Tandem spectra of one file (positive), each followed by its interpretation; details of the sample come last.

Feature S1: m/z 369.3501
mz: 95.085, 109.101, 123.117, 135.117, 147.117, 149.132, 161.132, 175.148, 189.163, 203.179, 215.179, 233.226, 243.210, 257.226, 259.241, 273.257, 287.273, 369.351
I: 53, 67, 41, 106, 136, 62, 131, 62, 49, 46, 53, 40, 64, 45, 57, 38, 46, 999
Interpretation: Ion formula C27H45+; adduct and structure open. Likely class: Steroids and steroid derivatives. Estimated probability 1.00. Observed at 74.8 min.
Peak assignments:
95.085 C7H11+
109.101 C8H13+
123.117 C9H15+
135.117 C10H15+
147.117 C11H15+
149.132 C11H17+
161.132 C12H17+
175.148 C13H19+
189.163 C14H21+
203.179 C15H23+
215.179 C16H23+
233.226 C17H29+
243.210 C18H27+
257.226 C19H29+
259.241 C19H31+
273.257 C20H33+
287.273 C21H35+
369.351 C27H45+ precursor

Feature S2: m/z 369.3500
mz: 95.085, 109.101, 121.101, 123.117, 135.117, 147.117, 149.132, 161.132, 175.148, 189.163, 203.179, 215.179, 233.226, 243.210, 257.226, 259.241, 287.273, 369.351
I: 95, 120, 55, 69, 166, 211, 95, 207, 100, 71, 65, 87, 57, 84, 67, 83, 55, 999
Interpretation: Ion formula C27H45+; adduct and structure open. Likely class: Steroids and steroid derivatives. Estimated probability 1.00. Observed at 75.8 min.
Peak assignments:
95.085 C7H11+
109.101 C8H13+
121.101 C9H13+
123.117 C9H15+
135.117 C10H15+
147.117 C11H15+
149.132 C11H17+
161.132 C12H17+
175.148 C13H19+
189.163 C14H21+
203.179 C15H23+
215.179 C16H23+
233.226 C17H29+
243.210 C18H27+
257.226 C19H29+
259.241 C19H31+
287.273 C21H35+
369.351 C27H45+ precursor

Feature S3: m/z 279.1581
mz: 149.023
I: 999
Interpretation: Level 2: Dibutyl phthalate | C16H22O4 | [M+H]+ | CCCCOC(=O)c1ccccc1C(=O)OCCCC Isomers are not excluded. Observed at 76.4 min.
Peak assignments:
149.023 C8H5O3+

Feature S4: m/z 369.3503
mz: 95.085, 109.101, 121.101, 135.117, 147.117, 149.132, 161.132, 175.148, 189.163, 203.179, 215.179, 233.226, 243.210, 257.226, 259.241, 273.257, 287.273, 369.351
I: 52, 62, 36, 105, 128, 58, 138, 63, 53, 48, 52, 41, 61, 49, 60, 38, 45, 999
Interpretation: Ion formula C27H45+; adduct and structure open. Likely class: Steroids and steroid derivatives. Estimated probability 1.00. Observed at 76.9 min.
Peak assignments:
95.085 C7H11+
109.101 C8H13+
121.101 C9H13+
135.117 C10H15+
147.117 C11H15+
149.132 C11H17+
161.132 C12H17+
175.148 C13H19+
189.163 C14H21+
203.179 C15H23+
215.179 C16H23+
233.226 C17H29+
243.210 C18H27+
257.226 C19H29+
259.241 C19H31+
273.257 C20H33+
287.273 C21H35+
369.351 C27H45+ precursor

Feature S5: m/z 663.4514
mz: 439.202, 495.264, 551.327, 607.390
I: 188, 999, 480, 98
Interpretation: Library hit: Tris(2,4-di-tert-butylphenyl)phosphate; C42H63O4P; [M+H]+; CC(C)(C)c1ccc(OP(=O)(Oc2ccc(C(C)(C)C)cc2C(C)(C)C)Oc2ccc(C(C)(C)C)cc2C(C)(C)C)c(C(C)(C)C)c1. A positional isomer or stereoisomer could give the same spectrum. Observed at 79.6 min.
Peak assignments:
439.202 C26H32O4P+
495.264 C30H40O4P+
551.327 C34H48O4P+
607.390 C38H56O4P+

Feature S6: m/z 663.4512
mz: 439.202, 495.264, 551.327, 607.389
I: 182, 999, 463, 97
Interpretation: Level 2: Tris(2,4-di-tert-butylphenyl)phosphate | C42H63O4P | [M+H]+ | CC(C)(C)c1ccc(OP(=O)(Oc2ccc(C(C)(C)C)cc2C(C)(C)C)Oc2ccc(C(C)(C)C)cc2C(C)(C)C)c(C(C)(C)C)c1. Belongs to Organic phosphoric acids and derivatives. Observed at 80.6 min.
Peak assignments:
439.202 C26H32O4P+
495.264 C30H40O4P+
551.327 C34H48O4P+
607.389 C38H56O4P+

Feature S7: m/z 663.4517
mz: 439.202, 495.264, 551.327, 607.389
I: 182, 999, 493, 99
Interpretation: Neutral formula C42H63O4P ([M+H]+); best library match Tris(2,4-di-tert-butylphenyl)phosphate, SMILES CC(C)(C)c1ccc(OP(=O)(Oc2ccc(C(C)(C)C)cc2C(C)(C)C)Oc2ccc(C(C)(C)C)cc2C(C)(C)C)c(C(C)(C)C)c1. Stereochemistry is not determined. Compound class: Organic phosphoric acids and derivatives. Observed at 81.7 min.
Peak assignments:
439.202 C26H32O4P+
495.264 C30H40O4P+
551.327 C34H48O4P+
607.389 C38H56O4P+

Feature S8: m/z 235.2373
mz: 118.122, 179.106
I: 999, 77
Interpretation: Ion formula C12H31N2O2+; adduct and structure open. Estimated probability 0.97. Observed at 81.9 min.
Peak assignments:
118.122 C6H16NO+

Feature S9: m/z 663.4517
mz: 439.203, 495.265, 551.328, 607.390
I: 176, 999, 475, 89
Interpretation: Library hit: Tris(2,4-di-tert-butylphenyl)phosphate; C42H63O4P; [M+H]+; CC(C)(C)c1ccc(OP(=O)(Oc2ccc(C(C)(C)C)cc2C(C)(C)C)Oc2ccc(C(C)(C)C)cc2C(C)(C)C)c(C(C)(C)C)c1. Regioisomers cannot be ruled out by MS2. Observed at 82.8 min.
Peak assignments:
439.203 C26H32O4P+
495.265 C30H40O4P+
551.328 C34H48O4P+
607.390 C38H56O4P+

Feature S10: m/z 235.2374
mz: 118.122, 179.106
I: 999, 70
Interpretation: Ion formula C12H31N2O2+; adduct and structure open. Estimated probability 0.97. Observed at 82.9 min.
Peak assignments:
118.122 C6H16NO+

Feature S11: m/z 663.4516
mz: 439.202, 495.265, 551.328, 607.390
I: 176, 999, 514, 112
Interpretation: [M+H]+, C42H63O4P, CC(C)(C)c1ccc(OP(=O)(Oc2ccc(C(C)(C)C)cc2C(C)(C)C)Oc2ccc(C(C)(C)C)cc2C(C)(C)C)c(C(C)(C)C)c1, Tris(2,4-di-tert-butylphenyl)phosphate [level 2]. Class: Organic phosphoric acids and derivatives. Observed at 83.9 min.
Peak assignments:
439.202 C26H32O4P+
495.265 C30H40O4P+
551.328 C34H48O4P+
607.390 C38H56O4P+

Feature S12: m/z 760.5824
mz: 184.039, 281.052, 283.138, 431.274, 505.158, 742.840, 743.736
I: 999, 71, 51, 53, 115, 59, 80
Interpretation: Ion formula C42H83NO8P+; adduct and structure open. Estimated probability 0.95. Observed at 83.9 min.
Peak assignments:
184.039 C11H6NO2+
431.274 C19H44O8P+

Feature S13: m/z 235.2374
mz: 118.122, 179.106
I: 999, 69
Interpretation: Ion formula C12H31N2O2+; adduct and structure open. Estimated probability 0.97. Observed at 84.0 min.
Peak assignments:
118.122 C6H16NO+

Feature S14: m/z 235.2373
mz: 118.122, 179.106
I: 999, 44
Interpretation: Ion formula C12H31N2O2+; adduct and structure open. Estimated probability 0.97. Observed at 85.1 min.
Peak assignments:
118.122 C6H16NO+

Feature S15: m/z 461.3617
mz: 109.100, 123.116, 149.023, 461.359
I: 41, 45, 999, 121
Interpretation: Ion formula C29H49O4+; adduct and structure open. Likely class: Benzene and substituted derivatives. Estimated probability 0.98. Observed at 85.8 min.
Peak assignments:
109.100 C8H13+
123.116 C9H15+
149.023 C8H5O3+
461.359 C29H49O4+ precursor

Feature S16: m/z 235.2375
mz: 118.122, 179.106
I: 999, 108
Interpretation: Ion formula C12H31N2O2+; adduct and structure open. Estimated probability 0.97. Observed at 86.2 min.
Peak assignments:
118.122 C6H16NO+

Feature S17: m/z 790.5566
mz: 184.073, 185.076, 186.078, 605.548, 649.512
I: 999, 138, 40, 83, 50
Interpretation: C42H81NO10P+; most likely C42H80NO10P as [M+H]+. No structure assigned. Likely class: Glycerophospholipids. Estimated probability 0.92. Observed at 86.5 min.
Peak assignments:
184.073 C5H15NO4P+
605.548 C39H73O4+
649.512 C36H74O7P+

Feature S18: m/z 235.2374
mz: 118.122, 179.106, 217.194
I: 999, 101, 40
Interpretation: Ion formula C12H31N2O2+; adduct and structure open. Estimated probability 0.97. Observed at 87.3 min.
Peak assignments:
118.122 C6H16NO+

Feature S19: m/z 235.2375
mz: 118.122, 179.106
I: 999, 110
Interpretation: Ion formula C12H31N2O2+; adduct and structure open. Estimated probability 0.97. Observed at 88.4 min.
Peak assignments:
118.122 C6H16NO+

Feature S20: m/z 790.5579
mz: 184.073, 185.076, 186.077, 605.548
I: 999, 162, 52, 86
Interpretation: C42H81NO10P+; most likely C42H80NO10P as [M+H]+. No structure assigned. Likely class: Glycerophospholipids. Estimated probability 0.92. Observed at 88.7 min.
Peak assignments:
184.073 C5H15NO4P+
605.548 C39H73O4+

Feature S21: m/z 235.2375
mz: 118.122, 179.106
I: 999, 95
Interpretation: Ion formula C12H31N2O2+; adduct and structure open. Estimated probability 0.97. Observed at 89.5 min.
Peak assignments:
118.122 C6H16NO+

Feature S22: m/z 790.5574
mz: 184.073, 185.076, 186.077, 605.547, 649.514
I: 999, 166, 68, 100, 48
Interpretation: C42H81NO10P+; most likely C42H80NO10P as [M+H]+. No structure assigned. Estimated probability 0.91. Observed at 90.1 min.
Peak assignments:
184.073 C5H15NO4P+
605.547 C39H73O4+
649.514 C36H74O7P+

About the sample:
Species: Homo sapiens
Instrument: LTQ Orbitrap Velos
Study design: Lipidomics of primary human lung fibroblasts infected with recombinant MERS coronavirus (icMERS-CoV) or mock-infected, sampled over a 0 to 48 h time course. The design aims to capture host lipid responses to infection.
Run details: method: lipidomics LC-MS/MS, HSST3 column, positive mode; treatment: mock infection (control); material: primary lung fibroblasts; time: 48 h
Dataset: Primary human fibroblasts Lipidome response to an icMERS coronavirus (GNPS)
